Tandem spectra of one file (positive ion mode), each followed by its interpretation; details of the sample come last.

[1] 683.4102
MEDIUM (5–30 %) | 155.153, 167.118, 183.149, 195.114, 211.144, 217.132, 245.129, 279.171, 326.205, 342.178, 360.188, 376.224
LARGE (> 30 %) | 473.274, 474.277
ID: Likely formula C36H54N6O7 ([M+H]+, ion C36H55N6O7+). Class: Polypeptides. Retention time: 4.6 min.
Fragment ions: 279.171: C15H23N2O3+; 245.129: C14H17N2O2+; 211.144: C11H19N2O2+; 195.114: C10H15N2O2+; 183.149: C10H19N2O+; 167.118: C9H15N2O+; 155.153: C9H19N2+

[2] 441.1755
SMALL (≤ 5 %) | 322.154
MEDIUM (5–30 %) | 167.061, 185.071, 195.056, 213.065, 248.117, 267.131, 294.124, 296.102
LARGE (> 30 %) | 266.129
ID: Likely formula C22H24N4O6 ([M+H]+, ion C22H25N4O6+). Class: Carboxylic acids and derivatives. Retention time: 5.0 min.
Fragment ions: 296.102: C16H14N3O3+; 294.124: C17H16N3O2+; 266.129: C16H16N3O+; 248.117: C16H14N3+; 213.065: C12H9N2O2+; 195.056: C12H7N2O+; 185.071: C11H9N2O+; 167.061: C11H7N2+
Possible structures for C22H24N4O6 [M+H]+ (probability): CC(C)C(NC(=O)c1cc2c(cn1)[nH]c1ccccc12)C(=O)NC(CCC(=O)O)C(=O)O (in silico) (0.22); not listed (0.78)

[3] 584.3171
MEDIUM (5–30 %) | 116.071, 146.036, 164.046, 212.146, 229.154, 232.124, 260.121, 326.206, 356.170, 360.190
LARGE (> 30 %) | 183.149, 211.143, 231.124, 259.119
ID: No confident match or formula. Retention time: 4.6 min.

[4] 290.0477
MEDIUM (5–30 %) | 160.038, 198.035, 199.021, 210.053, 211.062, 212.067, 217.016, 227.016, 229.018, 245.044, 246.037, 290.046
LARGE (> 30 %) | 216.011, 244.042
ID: Likely formula C14H11NO4S ([M+H]+, ion C14H12NO4S+). Class: Naphthalenes. Retention time: 4.7 min.
Fragment ions: 290.046: C14H12NO4S+ (precursor); 244.042: C13H10NO2S+ (loss of CH2O2); 227.016: C13H7O2S+ (loss of CH5NO2); 216.011: C11H6NO2S+ (loss of C3H6O2); 210.053: C13H8NO2+ (loss of CH4O2S); 199.021: C12H7OS+ (loss of C2H5NO3); 160.038: C9H6NO2+
Possible structures for C14H11NO4S [M+H]+ (probability): O=C1C2=C(SCCC(C(=O)O)N2)C(=O)c2ccccc21 (in silico) (0.20); not listed (0.80)

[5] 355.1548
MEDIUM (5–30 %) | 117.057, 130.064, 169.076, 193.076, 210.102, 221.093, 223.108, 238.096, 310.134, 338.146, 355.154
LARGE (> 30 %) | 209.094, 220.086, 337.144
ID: Likely formula C22H18N4O ([M+H]+, ion C22H19N4O+). Class: Indoles and derivatives. Retention time: 5.0 min.
Fragment ions: 355.154: C22H19N4O+ (precursor); 337.144: C22H17N4+ (loss of H2O); 310.134: C21H16N3+ (loss of CH3NO); 238.096: C14H12N3O+; 220.086: C14H10N3+; 210.102: C13H12N3+; 193.076: C13H9N2+; 169.076: C11H9N2+; 130.064: C9H8N+

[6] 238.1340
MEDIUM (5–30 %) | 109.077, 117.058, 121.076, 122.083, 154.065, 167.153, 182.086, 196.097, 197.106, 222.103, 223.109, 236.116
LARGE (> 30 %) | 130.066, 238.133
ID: Likely formula C15H15N3 ([M+H]+, ion C15H16N3+). Retention time: 4.7 min.
Fragment ions: 238.133: C15H16N3+ (precursor); 222.103: C14H12N3+ (loss of CH4); 197.106: C13H13N2+ (loss of C2H3N); 154.065: C11H8N+ (loss of C4H8N2); 130.066: C9H8N+; 121.076: C7H9N2+; 109.077: C6H9N2+
Possible structures for C15H15N3 [M+H]+ (probability): 2,7-dimethylacridine-3,6-diamine, Cc1cc2cc3cc(C)c(N)cc3nc2cc1N (0.23); 2-[(3,6-dimethylpyrazin-2-yl)methyl]-1H-indole, Cc1cnc(C)c(Cc2cc3ccccc3[nH]2)n1 (0.08); 7-[(3,6-dimethylpyrazin-2-yl)methyl]-1H-indole, Cc1cnc(C)c(Cc2cccc3cc[nH]c23)n1 (0.04); not listed (0.65)

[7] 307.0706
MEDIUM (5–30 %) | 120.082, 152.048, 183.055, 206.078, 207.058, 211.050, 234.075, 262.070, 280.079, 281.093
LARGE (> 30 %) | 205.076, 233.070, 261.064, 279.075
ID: Likely formula C17H10N2O4 ([M+H]+, ion C17H11N2O4+). Class: Harmala alkaloids. Retention time: 5.2 min.
Fragment ions: 279.075: C16H11N2O3+ (loss of CO); 261.064: C16H9N2O2+ (loss of CH2O2); 233.070: C15H9N2O+ (loss of C2H2O3); 211.050: C12H7N2O2+ (loss of C5H4O2); 205.076: C14H9N2+; 183.055: C11H7N2O+; 152.048: C11H6N+
Possible structures for C17H10N2O4 [M+H]+ (probability): O=C(O)c1cc2c([nH]c3ccccc32)c(C(=O)c2ccco2)n1 (in silico) (0.14); O=Cc1ccc(-c2nc(C(=O)O)cc3c2[nH]c2ccccc23)o1 (in silico) (0.03); not listed (0.83)

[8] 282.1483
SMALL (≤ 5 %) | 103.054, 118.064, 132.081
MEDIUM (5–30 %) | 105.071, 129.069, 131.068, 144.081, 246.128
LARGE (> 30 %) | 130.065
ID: Likely formula C18H19NO2 ([M+H]+, ion C18H20NO2+). Class: Indoles and derivatives. Retention time: 5.0 min.
Fragment ions: 246.128: C18H16N+ (loss of 2 H2O); 144.081: C10H10N+; 132.081: C9H10N+; 130.065: C9H8N+; 129.069: C10H9+; 118.064: C8H8N+; 105.071: C8H9+
Possible structures for C18H19NO2 [M+H]+ (probability): 1-(1H-indol-3-yl)-4-phenylbutane-2,3-diol, OC(Cc1ccccc1)C(O)Cc1c[nH]c2ccccc12 (in silico) (0.19); not listed (0.81)

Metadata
Source given for the study: environmental samples
MS platform: maXis
Preparation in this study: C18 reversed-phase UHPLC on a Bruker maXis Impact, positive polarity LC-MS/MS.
Setting: cave
Material: bacterial isolate
Study: Cave Bacteria Metabolic Profiling
Repository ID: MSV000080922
